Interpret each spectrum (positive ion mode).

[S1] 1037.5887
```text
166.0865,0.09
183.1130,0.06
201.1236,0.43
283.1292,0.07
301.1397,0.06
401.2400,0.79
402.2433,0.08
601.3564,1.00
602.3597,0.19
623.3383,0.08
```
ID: Unassigned. tR 176 s.

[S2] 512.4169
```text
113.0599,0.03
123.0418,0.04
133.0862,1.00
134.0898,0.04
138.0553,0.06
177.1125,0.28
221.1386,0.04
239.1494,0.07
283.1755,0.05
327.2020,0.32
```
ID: Ion C26H58NO8+, likely [M+NH4]+ of C26H54O8; structure open. Likely class: Organooxygen compounds. Confidence 0.96. tR 467 s.
Ranked candidates for C26H54O8 [M+NH4]+: Dodecylheptaglycol, CCCCCCCCCCCCOCCOCCOCCOCCOCCOCCOCCO 0.38; CCCCCCCCCCC(C)OCCOCCOCCOCCOCCOCCOCCO (in silico) 0.04; CCCCCCCC(CCCC)OCCOCCOCCOCCOCCOCCOCCO 0.04; not listed 0.54
Peaks: 133.0862 C6H13O3+; 177.1125 C8H17O4+; 239.1494 C10H23O6+; 283.1755 C12H27O7+; 327.2020 C14H31O8+

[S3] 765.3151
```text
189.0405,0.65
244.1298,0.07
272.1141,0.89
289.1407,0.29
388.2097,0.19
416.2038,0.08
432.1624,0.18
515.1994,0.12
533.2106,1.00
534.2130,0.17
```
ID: Not annotated. tR 204 s.

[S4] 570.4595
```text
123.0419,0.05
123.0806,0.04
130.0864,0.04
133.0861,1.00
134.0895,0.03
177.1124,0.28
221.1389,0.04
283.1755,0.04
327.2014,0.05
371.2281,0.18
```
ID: Ion C29H64NO9+, likely [M+NH4]+ of C29H60O9; structure open. Likely class: Organooxygen compounds. Confidence 0.92. tR 480 s.
Ranked candidates for C29H60O9 [M+NH4]+: CCCCCCCCCCCC(C)OCCOCCOCCOCCOCCOCCOCCOCCO 0.27; CCCCCCCCCCCCCOCCOCCOCCOCCOCCOCCOCCOCCO 0.18; not listed 0.55
Peaks: 133.0861 C6H13O3+; 177.1124 C8H17O4+; 283.1755 C12H27O7+; 327.2014 C14H31O8+; 371.2281 C16H35O9+

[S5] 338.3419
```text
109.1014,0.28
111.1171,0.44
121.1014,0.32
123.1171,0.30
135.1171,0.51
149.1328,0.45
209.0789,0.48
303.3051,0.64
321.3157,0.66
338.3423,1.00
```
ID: [M+H]+ of C22H43NO. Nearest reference: FA 22:1 amide; the fit is partial. (fatty acid amide). tR 498 s.
Peaks: 109.1014 C8H13+; 111.1171 C8H15+; 121.1014 C9H13+; 123.1171 C9H15+; 135.1171 C10H15+; 149.1328 C11H17+; 303.3051 C22H39+ (loss of H2O + NH3); 321.3157 C22H41O+ (loss of NH3); 338.3423 C22H44NO+ (precursor)

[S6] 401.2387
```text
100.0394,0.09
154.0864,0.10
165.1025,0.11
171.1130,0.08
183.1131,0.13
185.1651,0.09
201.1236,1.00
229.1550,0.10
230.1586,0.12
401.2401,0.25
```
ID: C18H32N4O6, [M+H]+: Bisucaberin or an isomer (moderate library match). O=C1CCC(=O)N(O)CCCCCNC(=O)CCC(=O)N(O)CCCCCN1. Compound class: Phenylpropanoids and polyketides > Macrolactams. May be an in-source fragment of S1. tR 176 s.
Peaks: 100.0394 C4H6NO2+; 154.0864 C8H12NO2+; 165.1025 C9H13N2O+; 183.1131 C9H15N2O2+; 201.1236 C9H17N2O3+; 401.2401 C18H33N4O6+ (precursor)

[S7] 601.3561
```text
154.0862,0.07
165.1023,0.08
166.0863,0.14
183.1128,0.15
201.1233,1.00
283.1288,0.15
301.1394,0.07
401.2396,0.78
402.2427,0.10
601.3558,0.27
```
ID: [M+H]+, C27H48N6O9, O=C1CCC(=O)N(O)CCCCCNC(=O)CCC(=O)N(O)CCCCCNC(=O)CCC(=O)N(O)CCCCCN1, deferrioxamine E [level 2]. Compound class: Macrolactams. Possibly an in-source product of S1. tR 174 s.
Peaks: 154.0862 C8H12NO2+; 165.1023 C9H13N2O+; 166.0863 C9H12NO2+; 183.1128 C9H15N2O2+; 201.1233 C9H17N2O3+; 283.1288 C13H19N2O5+; 301.1394 C13H21N2O6+; 401.2396 C18H33N4O6+; 601.3558 C27H49N6O9+ (precursor)

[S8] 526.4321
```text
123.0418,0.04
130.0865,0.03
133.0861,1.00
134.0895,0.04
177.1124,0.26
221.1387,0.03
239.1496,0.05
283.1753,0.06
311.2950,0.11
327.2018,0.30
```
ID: Ion C27H60NO8+, likely [M+NH4]+ of C27H56O8; structure open. Likely class: Organooxygen compounds. Confidence 0.98. tR 481 s.
Ranked candidates for C27H56O8 [M+NH4]+: CCCCCCCCCCCCCOCCOCCOCCOCCOCCOCCOCCO 0.17; CCCCCCCCCCCC(C)OCCOCCOCCOCCOCCOCCOCCO (in silico) 0.09; not listed 0.74
Peaks: 239.1496 C10H23O6+; 283.1753 C12H27O7+; 327.2018 C14H31O8+

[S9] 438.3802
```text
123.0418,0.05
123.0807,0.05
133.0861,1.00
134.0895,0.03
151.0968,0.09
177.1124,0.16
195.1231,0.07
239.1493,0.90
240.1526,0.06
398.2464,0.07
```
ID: Ion C23H52NO6+, likely [M+NH4]+ of C23H48O6; structure open. Likely class: Organooxygen compounds. Confidence 0.92. tR 483 s.
Ranked candidates for C23H48O6 [M+NH4]+: 2-[2-[2-[2-(2-tridecoxyethoxy)ethoxy]ethoxy]ethoxy]ethanol, CCCCCCCCCCCCCOCCOCCOCCOCCOCCO 0.13; CCCCCCCCCCCC(C)OCCOCCOCCOCCOCCO (in silico) 0.12; not listed 0.75
Peaks: 123.0807 C8H11O+; 151.0968 C6H15O4+; 195.1231 C8H19O5+; 239.1493 C10H23O6+

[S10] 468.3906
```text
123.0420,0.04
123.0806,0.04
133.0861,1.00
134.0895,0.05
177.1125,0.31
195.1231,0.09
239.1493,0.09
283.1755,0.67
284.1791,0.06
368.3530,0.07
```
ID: Ion C24H54NO7+, likely [M+NH4]+ of C24H50O7; structure open. Likely class: Organooxygen compounds. Confidence 0.96. tR 467 s.
Ranked candidates for C24H50O7 [M+NH4]+: Hexaethylene glycol monododecyl ether, CCCCCCCCCCCCOCCOCCOCCOCCOCCOCCO 0.30; CCCCCCCCCCC(C)OCCOCCOCCOCCOCCOCCO (in silico) 0.07; CC(C)CC(C)CC(CC(C)C)OCCOCCOCCOCCOCCOCCO 0.07; not listed 0.56
Peaks: 195.1231 C8H19O5+; 239.1493 C10H23O6+; 283.1755 C12H27O7+; 368.3530 C23H46NO2+

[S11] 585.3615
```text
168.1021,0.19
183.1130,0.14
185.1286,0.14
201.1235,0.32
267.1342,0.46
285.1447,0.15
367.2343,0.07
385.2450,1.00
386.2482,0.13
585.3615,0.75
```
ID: Level 2: dehydroxynocardamine | C27H48N6O8 | [M+H]+ | O=C1CCC(=O)NCCCCCN(O)C(=O)CCC(=O)NCCCCCN(O)C(=O)CCC(=O)NCCCCCN1. Belongs to Phenylpropanoids and polyketides > Macrolactams. tR 166 s.
Peaks: 168.1021 C9H14NO2+; 183.1130 C9H15N2O2+; 185.1286 C9H17N2O2+; 201.1235 C9H17N2O3+; 267.1342 C13H19N2O4+; 285.1447 C13H21N2O5+; 385.2450 C18H33N4O5+; 585.3615 C27H49N6O8+ (precursor)

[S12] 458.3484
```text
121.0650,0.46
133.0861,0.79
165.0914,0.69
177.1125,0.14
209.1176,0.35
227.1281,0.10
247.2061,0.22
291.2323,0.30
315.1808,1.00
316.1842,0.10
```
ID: Ion C25H48NO6+, likely [M+NH4]+ of C25H44O6; structure open. Likely class: Benzene and substituted derivatives. Confidence 0.98. tR 463 s.
Ranked candidates for C25H44O6 [M+NH4]+: CCCCCCC(C)(C)c1ccc(OCCOCCOCCOCCOCCO)cc1 0.43; CCCCCCCCCc1ccc(OCCOCCOCCOCCOCCO)cc1 0.11; CCCCCC(C)(CC)c1ccc(OCCOCCOCCOCCOCCO)cc1 0.04; CCC(C)CCC(CC)c1ccc(OCCOCCOCCOCCOCCO)cc1 0.04; not listed 0.38
Peaks: 121.0650 C8H9O+; 165.0914 C10H13O2+; 209.1176 C12H17O3+; 227.1281 C12H19O4+; 247.2061 C17H27O+; 315.1808 C16H27O6+

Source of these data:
Source: Streptomyces sp.
Acquired on: Q Exactive
This injection: time: 14 days; method: C18 reversed phase, positive mode DDA, Q Exactive; medium: ISP-2 agar; extract: methanol; material: culture extract
Data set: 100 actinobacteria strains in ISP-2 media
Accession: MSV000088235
